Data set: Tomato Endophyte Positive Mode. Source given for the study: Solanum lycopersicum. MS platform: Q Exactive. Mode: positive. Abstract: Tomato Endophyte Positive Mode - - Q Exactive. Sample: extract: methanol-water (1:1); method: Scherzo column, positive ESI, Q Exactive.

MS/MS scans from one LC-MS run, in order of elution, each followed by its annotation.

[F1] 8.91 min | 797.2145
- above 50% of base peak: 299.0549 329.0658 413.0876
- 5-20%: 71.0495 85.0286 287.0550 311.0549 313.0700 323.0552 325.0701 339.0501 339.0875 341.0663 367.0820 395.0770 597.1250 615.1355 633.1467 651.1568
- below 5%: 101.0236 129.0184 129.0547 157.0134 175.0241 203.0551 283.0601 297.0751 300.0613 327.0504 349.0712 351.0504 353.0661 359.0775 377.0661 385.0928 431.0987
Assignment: Ion C35H41O21+, likely [M+H]+ of C35H40O21; structure open. (p = 0.96).
Assigned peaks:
71.0495 C4H7O+
85.0286 C4H5O2+
287.0550 C15H11O6+
299.0549 C16H11O6+
311.0549 C17H11O6+
313.0700 C17H13O6+
323.0552 C18H11O6+
325.0701 C18H13O6+
327.0504 C17H11O7+
329.0658 C17H13O7+
339.0501 C18H11O7+
339.0875 C19H15O6+
341.0663 C18H13O7+
353.0661 C19H13O7+
367.0820 C20H15O7+
377.0661 C21H13O7+
395.0770 C21H15O8+
413.0876 C21H17O9+
615.1355 C29H27O15+
633.1467 C29H29O16+
651.1568 C29H31O17+

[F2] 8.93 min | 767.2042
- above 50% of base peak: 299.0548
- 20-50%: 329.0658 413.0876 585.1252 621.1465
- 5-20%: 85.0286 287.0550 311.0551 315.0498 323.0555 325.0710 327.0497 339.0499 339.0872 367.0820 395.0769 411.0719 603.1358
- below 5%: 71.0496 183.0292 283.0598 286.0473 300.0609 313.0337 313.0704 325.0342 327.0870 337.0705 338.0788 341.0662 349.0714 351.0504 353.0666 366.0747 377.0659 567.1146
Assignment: Ion C34H39O20+, likely [M+H]+ of C34H38O20; structure open. (p = 0.94).
Assigned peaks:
85.0286 C4H5O2+
287.0550 C15H11O6+
299.0548 C16H11O6+
311.0551 C17H11O6+
313.0337 C16H9O7+
315.0498 C16H11O7+
323.0555 C18H11O6+
325.0710 C18H13O6+
327.0497 C17H11O7+
329.0658 C17H13O7+
339.0499 C18H11O7+
339.0872 C19H15O6+
367.0820 C20H15O7+
395.0769 C21H15O8+
411.0719 C21H15O9+
413.0876 C21H17O9+
585.1252 C28H25O14+
603.1358 C28H27O15+
621.1465 C28H29O16+

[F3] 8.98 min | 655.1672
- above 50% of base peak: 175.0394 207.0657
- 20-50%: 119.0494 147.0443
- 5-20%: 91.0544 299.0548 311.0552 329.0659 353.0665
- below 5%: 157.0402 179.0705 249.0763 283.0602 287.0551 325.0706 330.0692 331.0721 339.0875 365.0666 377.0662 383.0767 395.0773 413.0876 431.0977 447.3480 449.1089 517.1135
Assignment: Ion C32H31O15+, likely [M+H]+ of C32H30O15; structure open. (p = 0.97).
Assigned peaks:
91.0544 C7H7+
119.0494 C8H7O+
147.0443 C9H7O2+
175.0394 C10H7O3+
207.0657 C11H11O4+
287.0551 C15H11O6+
299.0548 C16H11O6+
311.0552 C17H11O6+
329.0659 C17H13O7+
353.0665 C19H13O7+
395.0773 C21H15O8+
431.0977 C21H19O10+
449.1089 C21H21O11+
Structure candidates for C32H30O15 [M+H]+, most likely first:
COc1cc(C=CC(=O)OC2C(c3c(O)cc4oc(-c5ccc(O)c(O)c5)cc(=O)c4c3O)OC(CO)C(O)C2O)cc(OC)c1O (in silico) 16%
COc1cc(C=CC(=O)Oc2cc3oc(-c4ccc(O)c(O)c4)cc(=O)c3c(O)c2C2OC(CO)C(O)C(O)C2O)cc(OC)c1O (in silico) 5%
other 79%

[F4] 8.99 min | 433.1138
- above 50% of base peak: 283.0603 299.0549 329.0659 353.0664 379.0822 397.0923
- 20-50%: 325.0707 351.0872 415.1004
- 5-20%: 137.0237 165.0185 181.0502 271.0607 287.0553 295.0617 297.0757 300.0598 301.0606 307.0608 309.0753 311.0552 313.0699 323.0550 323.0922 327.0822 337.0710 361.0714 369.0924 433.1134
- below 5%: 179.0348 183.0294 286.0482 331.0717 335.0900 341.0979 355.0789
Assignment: Level 3: related to the [M+H-H2O]+ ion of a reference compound, O=C1c2c(O)cc(O)cc2OC(c2ccc(O)c(OC3OC(CO)C(O)C(O)C3O)c2)C1O, with -O (-15.9949 Da). Ion formula C21H21O10+. The link is tentative.
Assigned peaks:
137.0237 C7H5O3+
165.0185 C8H5O4+
179.0348 C9H7O4+
183.0294 C8H7O5+
271.0607 C15H11O5+
283.0603 C16H11O5+
287.0553 C15H11O6+
295.0617 C17H11O5+
297.0757 C17H13O5+
299.0549 C16H11O6+
309.0753 C18H13O5+
311.0552 C17H11O6+
323.0922 C19H15O5+
325.0707 C18H13O6+
329.0659 C17H13O7+
337.0710 C19H13O6+ (C2H8O4 lost)
351.0872 C20H15O6+ (CH6O4 lost)
353.0664 C19H13O7+ (C2H8O3 lost)
361.0714 C21H13O6+ (H8O4 lost)
379.0822 C21H15O7+ (3 H2O lost)
397.0923 C21H17O8+ (2 H2O lost)
433.1134 C21H21O10+ (precursor)

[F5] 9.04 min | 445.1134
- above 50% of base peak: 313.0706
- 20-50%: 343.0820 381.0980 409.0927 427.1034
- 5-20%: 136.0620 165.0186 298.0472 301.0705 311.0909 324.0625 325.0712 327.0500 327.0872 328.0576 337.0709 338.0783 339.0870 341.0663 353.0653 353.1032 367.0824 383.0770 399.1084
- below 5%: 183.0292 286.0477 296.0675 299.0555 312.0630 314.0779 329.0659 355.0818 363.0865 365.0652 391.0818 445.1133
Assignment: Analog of Isoscoparin (COc1cc(-c2cc(=O)c3c(O)c(C4OC(CO)C(O)C(O)C4O)c(O)cc3o2)ccc1O); mass difference -18.0106, -H2O. That gives C22H21O10+. The scaffold is a hypothesis.
Assigned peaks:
165.0186 C8H5O4+
183.0292 C8H7O5+
298.0472 C16H10O6+•
301.0705 C16H13O6+
311.0909 C18H15O5+
313.0706 C17H13O6+
325.0712 C18H13O6+
327.0872 C18H15O6+
337.0709 C19H13O6+
339.0870 C19H15O6+
343.0820 C18H15O7+
353.1032 C20H17O6+ (C2H4O4 lost)
363.0865 C21H15O6+ (CH6O4 lost)
367.0824 C20H15O7+ (C2H6O3 lost)
381.0980 C21H17O7+ (CH2O2 + H2O lost)
391.0818 C22H15O7+ (3 H2O lost)
409.0927 C22H17O8+ (2 H2O lost)
427.1034 C22H19O9+ (H2O lost)
445.1133 C22H21O10+ (precursor)

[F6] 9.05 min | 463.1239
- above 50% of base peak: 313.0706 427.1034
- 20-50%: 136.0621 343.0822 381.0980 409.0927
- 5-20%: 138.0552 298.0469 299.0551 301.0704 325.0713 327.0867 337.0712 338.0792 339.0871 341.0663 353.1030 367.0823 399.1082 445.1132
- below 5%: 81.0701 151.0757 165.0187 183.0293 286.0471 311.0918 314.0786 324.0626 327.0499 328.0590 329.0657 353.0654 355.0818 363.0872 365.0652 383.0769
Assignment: The ion is C22H23O11+. Class: Flavonoids. (p = 1.00).
Assigned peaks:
298.0469 C16H10O6+•
299.0551 C16H11O6+
301.0704 C16H13O6+
313.0706 C17H13O6+
325.0713 C18H13O6+
327.0499 C17H11O7+
327.0867 C18H15O6+
329.0657 C17H13O7+
337.0712 C19H13O6+
339.0871 C19H15O6+
341.0663 C18H13O7+
343.0822 C18H15O7+
353.0654 C19H13O7+
353.1030 C20H17O6+
363.0872 C21H15O6+
367.0823 C20H15O7+ (C2H8O4 lost)
381.0980 C21H17O7+ (CH6O4 lost)
383.0769 C20H15O8+ (C2H8O3 lost)
399.1082 C21H19O8+ (CH2O2 + H2O lost)
409.0927 C22H17O8+ (3 H2O lost)
427.1034 C22H19O9+ (2 H2O lost)
445.1132 C22H21O10+ (H2O lost)

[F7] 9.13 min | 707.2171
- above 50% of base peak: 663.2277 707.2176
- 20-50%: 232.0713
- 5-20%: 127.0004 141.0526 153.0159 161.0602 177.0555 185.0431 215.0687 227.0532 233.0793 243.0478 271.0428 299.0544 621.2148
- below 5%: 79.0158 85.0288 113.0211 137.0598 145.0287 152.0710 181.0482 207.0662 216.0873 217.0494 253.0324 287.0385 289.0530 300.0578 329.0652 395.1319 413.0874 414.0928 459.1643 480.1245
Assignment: Ion C31H40NaO17+, likely [M+Na]+ of C31H40O17; structure open. (p = 0.99).
Assigned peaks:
79.0158 C3H4NaO+
127.0004 C3H4NaO4+
141.0526 C5H10NaO3+
145.0287 C9H5O2+
153.0159 C5H6NaO4+
161.0602 C10H9O2+
177.0555 C10H9O3+
185.0431 C6H10NaO5+
207.0662 C11H11O4+
215.0687 C11H12NaO3+
217.0494 C12H9O4+
227.0532 C8H12NaO6+
232.0713 C11H13NaO4+•
233.0793 C11H14NaO4+
243.0478 C8H12NaO7+
271.0428 C9H12NaO8+
289.0530 C9H14NaO9+
299.0544 C16H11O6+
329.0652 C17H13O7+
413.0874 C21H17O9+
621.2148 C28H38NaO14+ (C3H2O3 lost)
663.2277 C30H40NaO15+ (CO2 lost)
707.2176 C31H40NaO17+ (precursor)

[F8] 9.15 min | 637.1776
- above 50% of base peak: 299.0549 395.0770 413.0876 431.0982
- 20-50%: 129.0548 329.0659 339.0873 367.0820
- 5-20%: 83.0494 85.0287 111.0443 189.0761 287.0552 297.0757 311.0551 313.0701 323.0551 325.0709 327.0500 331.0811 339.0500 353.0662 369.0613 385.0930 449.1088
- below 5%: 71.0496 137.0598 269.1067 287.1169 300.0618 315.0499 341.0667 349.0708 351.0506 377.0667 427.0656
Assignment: Ion C29H33O16+, likely [M+H]+ of C29H32O16; structure open. (p = 0.98).
Assigned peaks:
71.0496 C4H7O+
83.0494 C5H7O+
85.0287 C4H5O2+
111.0443 C6H7O2+
129.0548 C6H9O3+
189.0761 C8H13O5+
287.0552 C15H11O6+
297.0757 C17H13O5+
299.0549 C16H11O6+
311.0551 C17H11O6+
313.0701 C17H13O6+
315.0499 C16H11O7+
323.0551 C18H11O6+
325.0709 C18H13O6+
327.0500 C17H11O7+
329.0659 C17H13O7+
331.0811 C17H15O7+
339.0500 C18H11O7+
339.0873 C19H15O6+
341.0667 C18H13O7+
349.0708 C20H13O6+
351.0506 C19H11O7+
353.0662 C19H13O7+
367.0820 C20H15O7+
369.0613 C19H13O8+
385.0930 C20H17O8+
395.0770 C21H15O8+
413.0876 C21H17O9+
431.0982 C21H19O10+
449.1088 C21H21O11+

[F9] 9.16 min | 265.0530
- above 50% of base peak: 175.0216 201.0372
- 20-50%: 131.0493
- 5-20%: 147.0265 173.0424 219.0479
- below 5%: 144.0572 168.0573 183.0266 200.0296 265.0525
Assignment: Ion C13H13O4S+, likely [M+H]+ of C13H12O4S; structure open. (p = 1.00).
Assigned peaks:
131.0493 C9H7O+
147.0265 C9H7S+
173.0424 C11H9S+ (C2H4O4 lost)
175.0216 C10H7OS+ (C3H6O3 lost)
201.0372 C12H9OS+ (CH2O2 + H2O lost)
219.0479 C12H11O2S+ (CH2O2 lost)
265.0525 C13H13O4S+ (precursor)

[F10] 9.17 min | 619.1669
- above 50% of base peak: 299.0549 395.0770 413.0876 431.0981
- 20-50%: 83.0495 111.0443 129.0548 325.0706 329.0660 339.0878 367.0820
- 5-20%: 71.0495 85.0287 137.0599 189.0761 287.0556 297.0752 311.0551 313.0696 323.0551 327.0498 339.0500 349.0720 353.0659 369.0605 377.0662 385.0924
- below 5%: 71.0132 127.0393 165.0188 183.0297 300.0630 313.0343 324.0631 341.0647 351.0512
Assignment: Ion C29H31O15+, likely [M+H]+ of C29H30O15; structure open. (p = 0.96).
Assigned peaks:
71.0495 C4H7O+
83.0495 C5H7O+
85.0287 C4H5O2+
111.0443 C6H7O2+
129.0548 C6H9O3+
137.0599 C8H9O2+
189.0761 C8H13O5+
287.0556 C15H11O6+
297.0752 C17H13O5+
299.0549 C16H11O6+
311.0551 C17H11O6+
323.0551 C18H11O6+
325.0706 C18H13O6+
327.0498 C17H11O7+
329.0660 C17H13O7+
339.0500 C18H11O7+
339.0878 C19H15O6+
349.0720 C20H13O6+
353.0659 C19H13O7+
367.0820 C20H15O7+
369.0605 C19H13O8+
377.0662 C21H13O7+
385.0924 C20H17O8+
395.0770 C21H15O8+
413.0876 C21H17O9+
431.0981 C21H19O10+
Structure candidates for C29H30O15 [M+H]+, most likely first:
CC(=O)OC1C(O)C(C)OC(OC2C(=O)C(O)C(C)OC2c2c(O)cc3oc(-c4ccc(O)c(O)c4)cc(=O)c3c2O)C1O (in silico) 12%
CC(=O)OC1C(C)OC(OC2C(=O)C(O)C(C)OC2c2c(O)cc3oc(-c4ccc(O)c(O)c4)cc(=O)c3c2O)C(O)C1O (in silico) 3%
other 85%

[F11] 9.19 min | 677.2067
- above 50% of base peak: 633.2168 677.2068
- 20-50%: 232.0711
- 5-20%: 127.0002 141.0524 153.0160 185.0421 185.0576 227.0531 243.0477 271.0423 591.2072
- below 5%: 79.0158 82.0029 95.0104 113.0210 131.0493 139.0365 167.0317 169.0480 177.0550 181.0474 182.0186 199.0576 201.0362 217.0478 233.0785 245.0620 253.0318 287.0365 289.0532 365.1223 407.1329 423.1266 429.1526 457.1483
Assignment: Ion C30H38NaO16+, likely [M+Na]+ of C30H38O16; structure open. (p = 0.96).
Assigned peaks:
95.0104 C3H4NaO2+
127.0002 C3H4NaO4+
131.0493 C9H7O+
141.0524 C5H10NaO3+
153.0160 C5H6NaO4+
185.0421 C6H10NaO5+
185.0576 C10H10NaO2+
217.0478 C10H10NaO4+
227.0531 C8H12NaO6+
232.0711 C11H13NaO4+•
243.0477 C8H12NaO7+
253.0318 C9H10NaO7+
271.0423 C9H12NaO8+
289.0532 C9H14NaO9+
429.1526 C21H26NaO8+
633.2168 C29H38NaO14+ (CO2 lost)
677.2068 C30H38NaO16+ (precursor)

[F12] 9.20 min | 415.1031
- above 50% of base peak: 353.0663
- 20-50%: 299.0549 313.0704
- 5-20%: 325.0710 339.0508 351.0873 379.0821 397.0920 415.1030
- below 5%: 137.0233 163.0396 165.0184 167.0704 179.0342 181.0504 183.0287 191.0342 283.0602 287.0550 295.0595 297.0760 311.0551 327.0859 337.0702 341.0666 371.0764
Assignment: The ion is C21H19O9+. Class: Flavonoids. (p = 1.00).
Assigned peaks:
297.0760 C17H13O5+
299.0549 C16H11O6+
311.0551 C17H11O6+
313.0704 C17H13O6+
325.0710 C18H13O6+ (C3H6O3 lost)
339.0508 C18H11O7+ (C3H8O2 lost)
351.0873 C20H15O6+ (CH2O2 + H2O lost)
353.0663 C19H13O7+ (C2H6O2 lost)
371.0764 C19H15O8+ (C2H4O lost)
379.0821 C21H15O7+ (2 H2O lost)
397.0920 C21H17O8+ (H2O lost)
415.1030 C21H19O9+ (precursor)

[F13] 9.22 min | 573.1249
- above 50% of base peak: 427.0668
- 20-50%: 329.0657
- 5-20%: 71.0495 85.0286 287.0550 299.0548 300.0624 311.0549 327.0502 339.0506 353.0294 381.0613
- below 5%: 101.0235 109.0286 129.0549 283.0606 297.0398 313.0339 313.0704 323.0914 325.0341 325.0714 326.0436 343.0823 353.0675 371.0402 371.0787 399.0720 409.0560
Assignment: Ion C27H25O14+, likely [M+H]+ of C27H24O14; structure open. (p = 0.96).
Assigned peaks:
71.0495 C4H7O+
85.0286 C4H5O2+
287.0550 C15H11O6+
299.0548 C16H11O6+
311.0549 C17H11O6+
327.0502 C17H11O7+
329.0657 C17H13O7+
339.0506 C18H11O7+
353.0675 C19H13O7+
371.0402 C18H11O9+
381.0613 C20H13O8+
427.0668 C21H15O10+

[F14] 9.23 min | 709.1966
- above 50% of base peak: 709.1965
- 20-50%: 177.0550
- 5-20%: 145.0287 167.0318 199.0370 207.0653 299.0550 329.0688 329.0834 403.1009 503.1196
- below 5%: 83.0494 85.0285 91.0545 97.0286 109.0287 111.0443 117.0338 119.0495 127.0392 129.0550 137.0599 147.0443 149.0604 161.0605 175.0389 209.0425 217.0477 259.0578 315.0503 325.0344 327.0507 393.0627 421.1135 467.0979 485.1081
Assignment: Ion C30H38NaO18+, likely [M+Na]+ of C30H38O18; structure open. Class: Carboxylic acids and derivatives. (p = 0.93).
Assigned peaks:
97.0286 C5H5O2+
109.0287 C6H5O2+
117.0338 C8H5O+
119.0495 C8H7O+
127.0392 C6H7O3+
129.0550 C6H9O3+
137.0599 C8H9O2+
145.0287 C9H5O2+
147.0443 C9H7O2+
161.0605 C10H9O2+
167.0318 C6H8NaO4+
175.0389 C10H7O3+
177.0550 C10H9O3+
199.0370 C10H8NaO3+
207.0653 C11H11O4+
209.0425 C8H10NaO5+
259.0578 C12H12NaO5+
299.0550 C16H11O6+
315.0503 C16H11O7+
329.0688 C8H18NaO12+
403.1009 C18H20NaO9+
421.1135 C20H21O10+
485.1081 C22H22NaO11+
503.1196 C24H23O12+
709.1965 C30H38NaO18+ (precursor)

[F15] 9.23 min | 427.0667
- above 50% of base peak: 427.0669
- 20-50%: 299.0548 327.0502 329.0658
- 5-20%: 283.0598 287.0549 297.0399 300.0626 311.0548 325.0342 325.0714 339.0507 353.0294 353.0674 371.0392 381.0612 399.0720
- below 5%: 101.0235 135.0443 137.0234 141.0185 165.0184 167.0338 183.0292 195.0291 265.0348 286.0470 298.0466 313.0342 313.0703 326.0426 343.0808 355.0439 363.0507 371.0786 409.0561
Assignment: The ion is C21H15O10+. (p = 1.00).
Assigned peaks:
101.0235 C4H5O3+
137.0234 C7H5O3+
165.0184 C8H5O4+
183.0292 C8H7O5+
283.0598 C16H11O5+
287.0549 C15H11O6+
297.0399 C16H9O6+
299.0548 C16H11O6+
300.0626 C16H12O6+•
311.0548 C17H11O6+
313.0342 C16H9O7+
313.0703 C17H13O6+
325.0342 C17H9O7+
325.0714 C18H13O6+
327.0502 C17H11O7+
329.0658 C17H13O7+ (C4H2O3 lost)
339.0507 C18H11O7+ (C3H4O3 lost)
343.0808 C18H15O7+ (C3O3 lost)
353.0674 C19H13O7+ (C2H2O3 lost)
363.0507 C20H11O7+ (CH2O2 + H2O lost)
371.0392 C18H11O9+ (C3H4O lost)
381.0612 C20H13O8+ (CH2O2 lost)
399.0720 C20H15O9+ (CO lost)
409.0561 C21H13O9+ (H2O lost)
427.0669 C21H15O10+ (precursor)

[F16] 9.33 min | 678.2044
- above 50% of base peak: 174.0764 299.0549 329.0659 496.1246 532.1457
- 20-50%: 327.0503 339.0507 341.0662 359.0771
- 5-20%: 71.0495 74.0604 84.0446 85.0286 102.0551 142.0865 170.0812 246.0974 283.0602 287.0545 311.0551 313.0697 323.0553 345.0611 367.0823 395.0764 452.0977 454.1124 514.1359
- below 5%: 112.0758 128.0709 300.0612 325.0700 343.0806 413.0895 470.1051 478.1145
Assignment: Ion C31H36NO16+, likely [M+H]+ of C31H35NO16; structure open. (p = 0.90).
Assigned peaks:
71.0495 C4H7O+
74.0604 C3H8NO+
84.0446 C4H6NO+
85.0286 C4H5O2+
102.0551 C4H8NO2+
112.0758 C6H10NO+
142.0865 C7H12NO2+
170.0812 C8H12NO3+
174.0764 C7H12NO4+
246.0974 C10H16NO6+
283.0602 C16H11O5+
287.0545 C15H11O6+
299.0549 C16H11O6+
311.0551 C17H11O6+
323.0553 C18H11O6+
325.0700 C18H13O6+
327.0503 C17H11O7+
329.0659 C17H13O7+
339.0507 C18H11O7+
341.0662 C18H13O7+
345.0611 C17H13O8+
359.0771 C18H15O8+
367.0823 C20H15O7+
395.0764 C21H15O8+
452.0977 C23H18NO9+
454.1124 C23H20NO9+
496.1246 C25H22NO10+
514.1359 C25H24NO11+
532.1457 C25H26NO12+

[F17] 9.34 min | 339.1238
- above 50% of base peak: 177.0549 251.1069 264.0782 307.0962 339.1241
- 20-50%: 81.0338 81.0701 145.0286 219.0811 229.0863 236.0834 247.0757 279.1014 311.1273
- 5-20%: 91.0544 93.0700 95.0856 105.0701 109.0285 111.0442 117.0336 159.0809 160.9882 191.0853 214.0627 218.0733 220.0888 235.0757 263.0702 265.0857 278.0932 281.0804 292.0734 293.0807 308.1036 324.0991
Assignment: The ion is C20H19O5+. (p = 1.00).
Assigned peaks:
81.0338 C5H5O+
81.0701 C6H9+
91.0544 C7H7+
93.0700 C7H9+
95.0856 C7H11+
105.0701 C8H9+
109.0285 C6H5O2+
111.0442 C6H7O2+
117.0336 C8H5O+
145.0286 C9H5O2+
159.0809 C11H11O+
177.0549 C10H9O3+
191.0853 C15H11+
214.0627 C13H10O3+•
218.0733 C16H10O+•
219.0811 C16H11O+
220.0888 C16H12O+•
229.0863 C14H13O3+
235.0757 C16H11O2+
236.0834 C16H12O2+•
247.0757 C17H11O2+ (C3H8O3 lost)
251.1069 C17H15O2+ (C3H4O3 lost)
263.0702 C17H11O3+ (C3H8O2 lost)
264.0782 C17H12O3+•
265.0857 C17H13O3+ (C3H6O2 lost)
278.0932 C18H14O3+•
279.1014 C18H15O3+ (C2H4O2 lost)
281.0804 C17H13O4+ (C3H6O lost)
292.0734 C18H12O4+•
293.0807 C18H13O4+ (C2H6O lost)
307.0962 C19H15O4+ (CH4O lost)
308.1036 C19H16O4+•
311.1273 C19H19O4+ (CO lost)
324.0991 C19H16O5+•
339.1241 C20H19O5+ (precursor)

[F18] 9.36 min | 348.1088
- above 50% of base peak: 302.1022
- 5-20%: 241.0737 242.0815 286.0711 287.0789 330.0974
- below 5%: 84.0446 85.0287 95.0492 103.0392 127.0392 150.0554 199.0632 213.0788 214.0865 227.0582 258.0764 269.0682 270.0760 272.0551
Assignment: Level 4: C17H17NO7 | [M+H]+.
Assigned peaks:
242.0815 C14H12NO3+
286.0711 C15H12NO5+ (C2H6O2 lost)
302.1022 C16H16NO5+ (CH2O2 lost)
330.0974 C17H16NO6+ (H2O lost)
